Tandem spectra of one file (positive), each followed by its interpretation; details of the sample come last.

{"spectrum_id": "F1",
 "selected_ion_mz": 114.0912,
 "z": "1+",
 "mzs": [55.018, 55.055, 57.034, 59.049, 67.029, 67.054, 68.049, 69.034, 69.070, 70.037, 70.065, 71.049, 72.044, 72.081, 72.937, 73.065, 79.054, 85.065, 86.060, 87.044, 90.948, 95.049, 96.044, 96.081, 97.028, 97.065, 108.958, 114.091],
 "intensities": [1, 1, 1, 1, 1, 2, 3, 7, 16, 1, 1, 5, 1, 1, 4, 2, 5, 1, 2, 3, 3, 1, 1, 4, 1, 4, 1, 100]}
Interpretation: Composition C6H12NO+; not identified further. Possibly formed in the source. Confidence 1.00. It comes off at 0.7 min.
Annotated peaks: 114.091 = precursor; 97.065 = C6H9O+ loss of NH3; 96.081 = C6H10N+ loss of H2O; 86.060 = C4H8NO+ loss of C2H4; 85.065 = C5H9O+ loss of CH3N; 79.054 = C6H7+ loss of H2O + NH3; 73.065 = C4H9O+ loss of C2H3N; 72.081 = C4H10N+ loss of C2H2O; 72.044 = C3H6NO+ loss of C3H6; 71.049 = C4H7O+ loss of C2H5N; 70.065 = C4H8N+ loss of C2H4O; 69.070 = C5H9+ loss of CH3NO; 69.034 = C4H5O+ loss of C2H7N; 68.049 = C4H6N+ loss of C2H6O; 67.054 = C5H7+ loss of CH5NO; 59.049 = C3H7O+ loss of C3H5N; 57.034 = C3H5O+ loss of C3H7N; 55.055 = C4H7+ loss of C2H5NO; 55.018 = C3H3O+ loss of C3H9N

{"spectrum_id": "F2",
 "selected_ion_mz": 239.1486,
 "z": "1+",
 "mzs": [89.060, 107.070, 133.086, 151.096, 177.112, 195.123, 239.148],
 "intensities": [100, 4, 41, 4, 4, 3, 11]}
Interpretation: Composition C10H23O6+; not identified further. Possibly formed in the source. Confidence 1.00. It comes off at 0.8 min.
Annotated peaks: 239.148 = precursor; 177.112 = C8H17O4+ loss of C2H6O2; 133.086 = C6H13O3+ loss of C4H10O3; 89.060 = C4H9O2+ loss of C6H14O4

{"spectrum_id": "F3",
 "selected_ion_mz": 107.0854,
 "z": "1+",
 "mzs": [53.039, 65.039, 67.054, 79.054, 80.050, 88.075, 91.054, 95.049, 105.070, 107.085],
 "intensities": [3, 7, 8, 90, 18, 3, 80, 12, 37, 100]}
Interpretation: Composition C8H11+; not identified further. Possibly formed in the source. Confidence 1.00. It comes off at 0.8 min.
Annotated peaks: 107.085 = precursor; 91.054 = C7H7+ loss of CH4; 79.054 = C6H7+ loss of C2H4; 67.054 = C5H7+ loss of C3H4; 65.039 = C5H5+ loss of C3H6

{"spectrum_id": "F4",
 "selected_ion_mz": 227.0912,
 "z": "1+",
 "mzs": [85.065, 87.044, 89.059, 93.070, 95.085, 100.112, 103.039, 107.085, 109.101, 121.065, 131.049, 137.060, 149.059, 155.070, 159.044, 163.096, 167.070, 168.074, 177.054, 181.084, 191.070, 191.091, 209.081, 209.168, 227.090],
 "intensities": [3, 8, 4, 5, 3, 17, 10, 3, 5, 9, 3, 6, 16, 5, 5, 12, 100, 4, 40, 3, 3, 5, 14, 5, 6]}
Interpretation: C11H15O5+; most likely C11H14O5 as [M+H]+. No structure assigned. Confidence 0.97. It comes off at 0.5 min.
Annotated peaks: 227.090 = precursor; 209.081 = C11H13O4+ loss of H2O; 177.054 = C10H9O3+ loss of CH6O2; 167.070 = C9H11O3+ loss of C2H4O2; 159.044 = C10H7O2+ loss of CH8O3; 155.070 = C8H11O3+ loss of C3H4O2; 149.059 = C9H9O2+ loss of C2H6O3; 137.060 = C8H9O2+ loss of C3H6O3; 121.065 = C8H9O+ loss of C3H6O4; 109.101 = C8H13+ loss of C3H2O5; 103.039 = C4H7O3+ loss of C7H8O2; 93.070 = C7H9+ loss of C4H6O5; 89.059 = C4H9O2+ loss of C7H6O3; 87.044 = C4H7O2+ loss of C7H8O3

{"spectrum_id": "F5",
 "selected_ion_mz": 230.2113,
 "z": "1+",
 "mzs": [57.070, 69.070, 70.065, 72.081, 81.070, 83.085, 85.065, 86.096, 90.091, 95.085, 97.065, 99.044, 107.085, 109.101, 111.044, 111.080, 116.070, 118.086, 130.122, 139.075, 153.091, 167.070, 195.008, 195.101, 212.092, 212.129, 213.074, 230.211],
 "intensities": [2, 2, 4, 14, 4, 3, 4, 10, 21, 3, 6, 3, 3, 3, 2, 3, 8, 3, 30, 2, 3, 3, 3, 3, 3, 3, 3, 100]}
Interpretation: Composition C13H28NO2+; not identified further. Confidence 0.95. It comes off at 0.8 min.
Annotated peaks: 230.211 = precursor; 130.122 = C7H16NO+ loss of C6H12O; 118.086 = C5H12NO2+ loss of C8H16; 116.070 = C5H10NO2+ loss of C8H18; 111.080 = C7H11O+ loss of C6H17NO; 109.101 = C8H13+ loss of C5H15NO2; 107.085 = C8H11+ loss of C5H17NO2; 99.044 = C5H7O2+ loss of C8H21N; 97.065 = C6H9O+ loss of C7H19NO; 95.085 = C7H11+ loss of C6H17NO2; 90.091 = C4H12NO+ loss of C9H16O; 86.096 = C5H12N+ loss of C8H16O2; 85.065 = C5H9O+ loss of C8H19NO; 83.085 = C6H11+ loss of C7H17NO2; 81.070 = C6H9+ loss of C7H19NO2; 72.081 = C4H10N+ loss of C9H18O2; 70.065 = C4H8N+ loss of C9H20O2; 69.070 = C5H9+ loss of C8H19NO2; 57.070 = C4H9+ loss of C9H19NO2

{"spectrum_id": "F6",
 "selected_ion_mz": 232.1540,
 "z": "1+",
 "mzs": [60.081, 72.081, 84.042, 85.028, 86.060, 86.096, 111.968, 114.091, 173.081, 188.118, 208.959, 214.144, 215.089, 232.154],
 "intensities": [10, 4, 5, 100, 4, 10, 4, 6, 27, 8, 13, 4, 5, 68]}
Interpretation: acylcarnitine; CAR 4:0; C11H21NO4; [M+H]+. It comes off at 0.7 min.
Annotated peaks: 232.154 = precursor; 173.081 = C8H13O4+ loss of C3H9N; 114.091 = C6H12NO+ loss of C5H10O3; 86.096 = C5H12N+ loss of C6H10O4; 86.060 = C4H8NO+ loss of C7H14O3; 85.028 = C4H5O2+ loss of C7H17NO2; 72.081 = C4H10N+ loss of C7H12O4; 60.081 = C3H10N+ loss of C8H12O4

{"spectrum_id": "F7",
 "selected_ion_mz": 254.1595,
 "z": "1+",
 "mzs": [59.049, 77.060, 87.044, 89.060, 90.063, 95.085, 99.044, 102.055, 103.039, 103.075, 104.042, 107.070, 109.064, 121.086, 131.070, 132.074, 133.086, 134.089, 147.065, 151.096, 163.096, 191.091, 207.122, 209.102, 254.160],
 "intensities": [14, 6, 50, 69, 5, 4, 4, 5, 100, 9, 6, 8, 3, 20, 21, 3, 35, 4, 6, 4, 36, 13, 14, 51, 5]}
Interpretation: C10H24NO6+; most likely C10H20O6 as [M+NH4]+. No structure assigned. Confidence 0.92. It comes off at 0.6 min.
Annotated peaks: 254.160 = precursor; 209.102 = C8H17O6+ loss of C2H7N; 207.122 = C9H19O5+ loss of CH5NO; 191.091 = C8H15O5+ loss of C2H9NO; 163.096 = C7H15O4+ loss of C3H9NO2; 133.086 = C6H13O3+ loss of C4H11NO3; 131.070 = C6H11O3+ loss of C4H13NO3; 121.086 = C5H13O3+ loss of C5H11NO3; 107.070 = C4H11O3+ loss of C6H13NO3; 103.075 = C5H11O2+ loss of C5H13NO4; 103.039 = C4H7O3+ loss of C6H17NO3; 89.060 = C4H9O2+ loss of C6H15NO4; 87.044 = C4H7O2+ loss of C6H17NO4; 77.060 = C3H9O2+ loss of C7H15NO4; 59.049 = C3H7O+ loss of C7H17NO5

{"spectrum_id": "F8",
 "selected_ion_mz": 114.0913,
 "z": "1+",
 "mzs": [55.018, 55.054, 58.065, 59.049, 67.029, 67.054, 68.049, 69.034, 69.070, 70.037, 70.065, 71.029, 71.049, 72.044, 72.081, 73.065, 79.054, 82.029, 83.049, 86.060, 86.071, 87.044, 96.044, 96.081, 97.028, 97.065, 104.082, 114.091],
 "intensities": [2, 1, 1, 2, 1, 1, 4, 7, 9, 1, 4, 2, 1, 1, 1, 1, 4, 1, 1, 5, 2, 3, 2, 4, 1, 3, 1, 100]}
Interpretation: Composition C6H12NO+; not identified further. Confidence 1.00. It comes off at 0.4 min.
Annotated peaks: 114.091 = precursor; 97.065 = C6H9O+ loss of NH3; 96.081 = C6H10N+ loss of H2O; 86.060 = C4H8NO+ loss of C2H4; 83.049 = C5H7O+ loss of CH5N; 79.054 = C6H7+ loss of H2O + NH3; 73.065 = C4H9O+ loss of C2H3N; 72.081 = C4H10N+ loss of C2H2O; 72.044 = C3H6NO+ loss of C3H6; 71.049 = C4H7O+ loss of C2H5N; 70.065 = C4H8N+ loss of C2H4O; 69.070 = C5H9+ loss of CH3NO; 69.034 = C4H5O+ loss of C2H7N; 68.049 = C4H6N+ loss of C2H6O; 67.054 = C5H7+ loss of CH5NO; 59.049 = C3H7O+ loss of C3H5N; 58.065 = C3H8N+ loss of C3H4O; 55.054 = C4H7+ loss of C2H5NO; 55.018 = C3H3O+ loss of C3H9N

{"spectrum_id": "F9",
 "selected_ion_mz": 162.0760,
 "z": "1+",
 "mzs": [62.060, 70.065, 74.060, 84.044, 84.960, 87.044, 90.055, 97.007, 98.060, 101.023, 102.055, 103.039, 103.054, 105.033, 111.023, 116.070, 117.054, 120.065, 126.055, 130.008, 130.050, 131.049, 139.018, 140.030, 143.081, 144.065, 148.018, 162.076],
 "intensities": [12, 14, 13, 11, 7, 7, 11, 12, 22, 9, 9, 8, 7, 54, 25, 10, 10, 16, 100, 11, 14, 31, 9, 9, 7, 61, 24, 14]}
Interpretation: C6H12NO4+; most likely C6H11NO4 as [M+H]+. No structure assigned. Confidence 0.97. It comes off at 0.4 min.
Annotated peaks: 162.076 = precursor; 144.065 = C6H10NO3+ loss of H2O; 130.050 = C5H8NO3+ loss of CH4O; 126.055 = C6H8NO2+ loss of 2 H2O; 120.065 = C4H10NO3+ loss of C2H2O; 117.054 = C5H9O3+ loss of CH3NO; 116.070 = C5H10NO2+ loss of CH2O2; 103.039 = C4H7O3+ loss of C2H5NO; 102.055 = C4H8NO2+ loss of C2H4O2; 101.023 = C4H5O3+ loss of C2H7NO; 98.060 = C5H8NO+ loss of CH2O2 + H2O; 90.055 = C3H8NO2+ loss of C3H4O2; 87.044 = C4H7O2+ loss of C2H5NO2; 84.044 = C4H6NO+ loss of C2H6O3; 74.060 = C3H8NO+ loss of C3H4O3; 70.065 = C4H8N+ loss of C2H4O4; 62.060 = C2H8NO+ loss of C4H4O3

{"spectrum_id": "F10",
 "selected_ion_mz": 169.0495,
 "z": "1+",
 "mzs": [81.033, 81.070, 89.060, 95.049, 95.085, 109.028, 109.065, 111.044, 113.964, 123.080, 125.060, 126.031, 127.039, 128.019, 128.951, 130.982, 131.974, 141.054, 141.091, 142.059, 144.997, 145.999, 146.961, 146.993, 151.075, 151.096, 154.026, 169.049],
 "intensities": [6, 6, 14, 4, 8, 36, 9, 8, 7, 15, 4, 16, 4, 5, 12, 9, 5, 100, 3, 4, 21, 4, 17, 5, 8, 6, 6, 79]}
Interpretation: C8H9O4+; most likely C8H8O4 as [M+H]+. No structure assigned. Confidence 0.94. It comes off at 0.4 min.
Annotated peaks: 169.049 = precursor; 141.054 = C7H9O3+ loss of CO; 127.039 = C6H7O3+ loss of C2H2O; 126.031 = C6H6O3+•; 111.044 = C6H7O2+ loss of C2H2O2; 109.028 = C6H5O2+ loss of C2H4O2; 95.049 = C6H7O+ loss of C2H2O3; 81.070 = C6H9+ loss of C2O4; 81.033 = C5H5O+ loss of C3H4O3
Structure candidates for C8H8O4 [M+H]+, most likely first: 2,6-Dimethoxyquinone, COC1=CC(=O)C=C(OC)C1=O 9%; 2,5-dihydroxy-4-methoxybenzaldehyde, COc1cc(O)c(C=O)cc1O 5%; none of these 86%

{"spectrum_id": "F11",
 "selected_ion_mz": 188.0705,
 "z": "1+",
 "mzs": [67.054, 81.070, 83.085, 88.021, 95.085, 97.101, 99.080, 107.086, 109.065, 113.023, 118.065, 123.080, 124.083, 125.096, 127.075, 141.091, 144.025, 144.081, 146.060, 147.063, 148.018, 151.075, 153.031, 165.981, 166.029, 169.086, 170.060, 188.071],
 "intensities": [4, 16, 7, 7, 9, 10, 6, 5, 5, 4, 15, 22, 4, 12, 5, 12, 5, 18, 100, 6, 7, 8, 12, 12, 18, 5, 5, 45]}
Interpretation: Composition C11H10NO2+; not identified further. Confidence 1.00. It comes off at 0.8 min.
Annotated peaks: 188.071 = precursor; 170.060 = C11H8NO+ loss of H2O; 146.060 = C9H8NO+ loss of C2H2O; 144.081 = C10H10N+ loss of CO2; 118.065 = C8H8N+ loss of C3H2O2; 67.054 = C5H7+ loss of C6H3NO2

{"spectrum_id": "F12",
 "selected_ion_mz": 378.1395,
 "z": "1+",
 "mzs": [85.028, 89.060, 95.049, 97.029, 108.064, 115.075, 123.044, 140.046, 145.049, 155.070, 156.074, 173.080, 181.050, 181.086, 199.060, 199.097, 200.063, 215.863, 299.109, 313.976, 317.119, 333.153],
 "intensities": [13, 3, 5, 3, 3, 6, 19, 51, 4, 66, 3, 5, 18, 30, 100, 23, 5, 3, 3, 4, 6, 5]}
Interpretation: [M+NH4]+ of C15H20O10: Glucosyringic acid, COc1cc(C(=O)O)cc(OC)c1OC1OC(CO)C(O)C(O)C1O, or an isomer much like it. Confidence 0.94. It comes off at 0.9 min.
Annotated peaks: 199.097 = C10H15O4+ loss of C5H9NO6; 199.060 = C9H11O5+ loss of C6H13NO5; 181.086 = C10H13O3+ loss of C5H11NO7; 181.050 = C9H9O4+ loss of C6H15NO6; 173.080 = C8H13O4+; 155.070 = C8H11O3+; 145.049 = C6H9O4+; 140.046 = C7H8O3+•; 123.044 = C7H7O2+; 115.075 = C6H11O2+; 95.049 = C6H7O+; 85.028 = C4H5O2+
Structure candidates for C15H20O10 [M+NH4]+, most likely first: Glucosyringic acid, COc1cc(C(=O)O)cc(OC)c1OC1OC(CO)C(O)C(O)C1O 35%; Benzoic acid + 1O, 2MeO, O-Hex, COc1cc(C(=O)OC2OC(CO)C(O)C(O)C2O)cc(OC)c1O 18%; none of these 47%

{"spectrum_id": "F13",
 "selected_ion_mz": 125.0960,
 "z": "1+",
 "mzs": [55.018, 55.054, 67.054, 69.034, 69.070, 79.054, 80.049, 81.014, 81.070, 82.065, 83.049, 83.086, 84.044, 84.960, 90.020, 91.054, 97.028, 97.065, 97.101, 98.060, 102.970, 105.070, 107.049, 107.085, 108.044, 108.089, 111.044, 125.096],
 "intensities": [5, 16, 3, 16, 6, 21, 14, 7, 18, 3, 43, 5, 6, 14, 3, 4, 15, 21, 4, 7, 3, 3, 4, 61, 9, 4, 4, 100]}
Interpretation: Composition C8H13O+; not identified further. Confidence 1.00. It comes off at 0.8 min.
Annotated peaks: 125.096 = precursor; 107.085 = C8H11+ loss of H2O; 97.101 = C7H13+ loss of CO; 97.065 = C6H9O+ loss of C2H4; 91.054 = C7H7+ loss of CH6O; 83.086 = C6H11+ loss of C2H2O; 83.049 = C5H7O+ loss of C3H6; 81.070 = C6H9+ loss of C2H4O; 79.054 = C6H7+ loss of C2H6O; 69.070 = C5H9+ loss of C3H4O; 69.034 = C4H5O+ loss of C4H8; 67.054 = C5H7+ loss of C3H6O; 55.054 = C4H7+ loss of C4H6O; 55.018 = C3H3O+ loss of C5H10

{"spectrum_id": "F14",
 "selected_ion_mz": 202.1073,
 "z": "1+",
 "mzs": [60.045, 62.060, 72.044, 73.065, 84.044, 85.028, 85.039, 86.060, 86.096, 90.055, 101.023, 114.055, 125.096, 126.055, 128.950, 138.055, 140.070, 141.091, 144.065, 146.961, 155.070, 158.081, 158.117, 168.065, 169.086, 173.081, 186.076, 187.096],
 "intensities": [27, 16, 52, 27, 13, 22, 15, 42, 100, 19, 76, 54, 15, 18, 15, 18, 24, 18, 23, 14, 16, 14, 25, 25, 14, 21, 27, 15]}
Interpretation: Tentative composition C9H16NO4+. Confidence 0.86. It comes off at 0.5 min.
Annotated peaks: 186.076 = C8H12NO4+ loss of CH4; 173.081 = C8H13O4+ loss of CH3N; 168.065 = C8H10NO3+ loss of CH6O; 158.117 = C8H16NO2+ loss of CO2; 158.081 = C7H12NO3+ loss of C2H4O; 155.070 = C8H11O3+ loss of CH5NO; 144.065 = C6H10NO3+ loss of C3H6O; 141.091 = C8H13O2+ loss of CH3NO2; 140.070 = C7H10NO2+ loss of C2H6O2; 138.055 = C7H8NO2+ loss of C2H8O2; 126.055 = C6H8NO2+ loss of C3H8O2; 125.096 = C8H13O+ loss of CH3NO3; 114.055 = C5H8NO2+ loss of C4H8O2; 101.023 = C4H5O3+ loss of C5H11NO; 90.055 = C3H8NO2+ loss of C6H8O2; 86.096 = C5H12N+ loss of C4H4O4; 86.060 = C4H8NO+ loss of C5H8O3; 85.028 = C4H5O2+ loss of C5H11NO2; 84.044 = C4H6NO+ loss of C5H10O3; 73.065 = C4H9O+ loss of C5H7NO3; 72.044 = C3H6NO+ loss of C6H10O3; 62.060 = C2H8NO+ loss of C7H8O3; 60.045 = C2H6NO+ loss of C7H10O3

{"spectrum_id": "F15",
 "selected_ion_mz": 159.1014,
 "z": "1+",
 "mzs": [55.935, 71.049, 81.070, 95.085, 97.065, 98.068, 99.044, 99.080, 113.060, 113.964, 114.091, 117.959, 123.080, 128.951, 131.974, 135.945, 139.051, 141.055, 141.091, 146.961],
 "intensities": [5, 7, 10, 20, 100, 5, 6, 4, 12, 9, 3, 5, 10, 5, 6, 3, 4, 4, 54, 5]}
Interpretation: C8H15O3+; most likely C8H14O3 as [M+H]+. No structure assigned. Confidence 0.92. It comes off at 0.7 min.
Annotated peaks: 141.091 = C8H13O2+ loss of H2O; 123.080 = C8H11O+ loss of 2 H2O; 113.060 = C6H9O2+ loss of C2H6O; 99.044 = C5H7O2+ loss of C3H8O; 97.065 = C6H9O+ loss of C2H6O2; 95.085 = C7H11+ loss of CH2O2 + H2O; 81.070 = C6H9+ loss of C2H6O3; 71.049 = C4H7O+ loss of C4H8O2

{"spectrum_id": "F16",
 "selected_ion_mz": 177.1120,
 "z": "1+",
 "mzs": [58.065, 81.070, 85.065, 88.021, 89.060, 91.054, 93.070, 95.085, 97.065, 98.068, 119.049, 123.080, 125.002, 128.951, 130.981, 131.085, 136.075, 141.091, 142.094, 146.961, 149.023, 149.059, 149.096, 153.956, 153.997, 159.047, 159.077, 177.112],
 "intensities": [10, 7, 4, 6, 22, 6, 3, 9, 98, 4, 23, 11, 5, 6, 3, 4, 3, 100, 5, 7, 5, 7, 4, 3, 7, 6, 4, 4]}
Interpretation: C8H17O4+; most likely C8H16O4 as [M+H]+. No structure assigned. Confidence 0.93. It comes off at 0.6 min.
Annotated peaks: 177.112 = precursor; 141.091 = C8H13O2+ loss of 2 H2O; 123.080 = C8H11O+ loss of 3 H2O; 97.065 = C6H9O+ loss of C2H8O3; 95.085 = C7H11+ loss of CH6O4; 91.054 = C7H7+ loss of CH10O4; 89.060 = C4H9O2+ loss of C4H8O2; 85.065 = C5H9O+ loss of C3H8O3; 81.070 = C6H9+ loss of C2H8O4
Structure candidates for C8H16O4 [M+H]+, most likely first: CC(O)C1(O)CCC(O)OC1C (in silico) 18%; 2,3-Dihydropyrenophorolic acid, CC(O)CCC(O)CCC(=O)O 4%; none of these 78%

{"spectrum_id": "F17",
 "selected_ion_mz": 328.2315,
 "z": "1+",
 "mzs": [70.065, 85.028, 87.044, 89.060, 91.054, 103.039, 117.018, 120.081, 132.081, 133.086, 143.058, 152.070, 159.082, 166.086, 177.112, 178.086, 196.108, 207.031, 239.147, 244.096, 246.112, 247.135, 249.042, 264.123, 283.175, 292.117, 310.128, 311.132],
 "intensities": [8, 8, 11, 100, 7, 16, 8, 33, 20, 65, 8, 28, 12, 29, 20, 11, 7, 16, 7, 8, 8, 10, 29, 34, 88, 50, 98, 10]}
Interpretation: Composition C14H34NO7+; not identified further. Confidence 0.92. It comes off at 0.5 min.
Annotated peaks: 283.175 = C12H27O7+ loss of C2H7N; 177.112 = C8H17O4+ loss of C6H17NO3; 166.086 = C9H12NO2+ loss of C5H22O5; 152.070 = C8H10NO2+ loss of C6H24O5; 133.086 = C6H13O3+ loss of C8H21NO4; 117.018 = C4H5O4+; 103.039 = C4H7O3+; 91.054 = C7H7+; 89.060 = C4H9O2+; 87.044 = C4H7O2+; 85.028 = C4H5O2+

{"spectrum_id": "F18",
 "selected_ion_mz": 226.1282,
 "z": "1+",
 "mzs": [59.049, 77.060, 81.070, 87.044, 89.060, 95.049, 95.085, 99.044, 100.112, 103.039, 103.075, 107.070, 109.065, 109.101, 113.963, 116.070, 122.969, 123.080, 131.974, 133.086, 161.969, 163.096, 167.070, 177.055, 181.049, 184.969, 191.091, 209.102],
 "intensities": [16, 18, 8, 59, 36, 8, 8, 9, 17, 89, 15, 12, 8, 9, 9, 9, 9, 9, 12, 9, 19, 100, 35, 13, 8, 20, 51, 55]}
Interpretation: C8H20NO6+; most likely C8H16O6 as [M+NH4]+. No structure assigned. Confidence 0.98. It comes off at 0.5 min.
Annotated peaks: 209.102 = C8H17O6+ loss of NH3; 191.091 = C8H15O5+ loss of H2O + NH3; 163.096 = C7H15O4+ loss of CH5NO2; 133.086 = C6H13O3+ loss of C2H7NO3; 109.065 = C7H9O+ loss of CH11NO5; 107.070 = C4H11O3+ loss of C4H9NO3; 103.075 = C5H11O2+ loss of C3H9NO4; 103.039 = C4H7O3+ loss of C4H13NO3; 99.044 = C5H7O2+ loss of C3H13NO4; 95.085 = C7H11+ loss of CH9NO6; 95.049 = C6H7O+ loss of C2H13NO5; 89.060 = C4H9O2+ loss of C4H11NO4; 87.044 = C4H7O2+ loss of C4H13NO4; 81.070 = C6H9+ loss of C2H11NO6; 77.060 = C3H9O2+ loss of C5H11NO4; 59.049 = C3H7O+ loss of C5H13NO5

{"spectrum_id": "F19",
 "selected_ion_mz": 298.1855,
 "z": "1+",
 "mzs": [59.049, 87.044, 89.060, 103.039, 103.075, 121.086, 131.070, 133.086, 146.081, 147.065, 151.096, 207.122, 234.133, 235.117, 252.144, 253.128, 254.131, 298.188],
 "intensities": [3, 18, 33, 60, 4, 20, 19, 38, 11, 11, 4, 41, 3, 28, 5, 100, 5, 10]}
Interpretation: C12H28NO7+; most likely C12H24O7 as [M+NH4]+. No structure assigned. Confidence 0.97. It comes off at 0.6 min.
Annotated peaks: 298.188 = precursor; 253.128 = C10H21O7+ loss of C2H7N; 252.144 = C10H22NO6+ loss of C2H6O; 235.117 = C10H19O6+ loss of C2H9NO; 207.122 = C9H19O5+ loss of C3H9NO2; 151.096 = C6H15O4+ loss of C6H13NO3; 147.065 = C6H11O4+ loss of C6H17NO3; 133.086 = C6H13O3+ loss of C6H15NO4; 131.070 = C6H11O3+ loss of C6H17NO4; 121.086 = C5H13O3+ loss of C7H15NO4; 103.075 = C5H11O2+ loss of C7H17NO5; 103.039 = C4H7O3+ loss of C8H21NO4; 89.060 = C4H9O2+; 87.044 = C4H7O2+
Structure candidates for C12H24O7 [M+NH4]+, most likely first: CCOC(=O)COCCOCCOCCOCCO 48%; none of these 52%

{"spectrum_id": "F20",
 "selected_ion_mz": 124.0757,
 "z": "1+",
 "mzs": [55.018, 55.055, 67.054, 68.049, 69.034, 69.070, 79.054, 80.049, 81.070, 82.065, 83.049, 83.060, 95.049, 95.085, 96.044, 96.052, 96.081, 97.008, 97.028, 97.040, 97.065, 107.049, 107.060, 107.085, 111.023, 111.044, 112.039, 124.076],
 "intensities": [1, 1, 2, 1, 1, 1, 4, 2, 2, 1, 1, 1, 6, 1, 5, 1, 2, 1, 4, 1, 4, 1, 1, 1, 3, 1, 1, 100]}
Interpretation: Composition C7H10NO+; not identified further. Confidence 0.97. It comes off at 0.4 min.
Annotated peaks: 124.076 = precursor; 107.049 = C7H7O+ loss of NH3; 97.065 = C6H9O+ loss of HCN; 96.081 = C6H10N+ loss of CO; 96.044 = C5H6NO+ loss of C2H4; 95.049 = C6H7O+ loss of CH3N; 83.049 = C5H7O+ loss of C2H3N; 82.065 = C5H8N+ loss of C2H2O; 81.070 = C6H9+ loss of HNCO; 80.049 = C5H6N+ loss of C2H4O; 79.054 = C6H7+ loss of CH3NO; 69.070 = C5H9+ loss of C2HNO; 69.034 = C4H5O+ loss of C3H5N; 68.049 = C4H6N+ loss of C3H4O; 67.054 = C5H7+ loss of C2H3NO; 55.055 = C4H7+ loss of C3H3NO; 55.018 = C3H3O+ loss of C4H7N

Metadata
Source given for the study: built environment
Mass spectrometer: Q Exactive
Method: C18 positive ESI Q Exactive Plus
Material: linoleum surface swab
Setting: research building
Extract: 50% ethanol
Surface location: floor_Lab
Study: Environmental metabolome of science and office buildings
Tags: built environment
MassIVE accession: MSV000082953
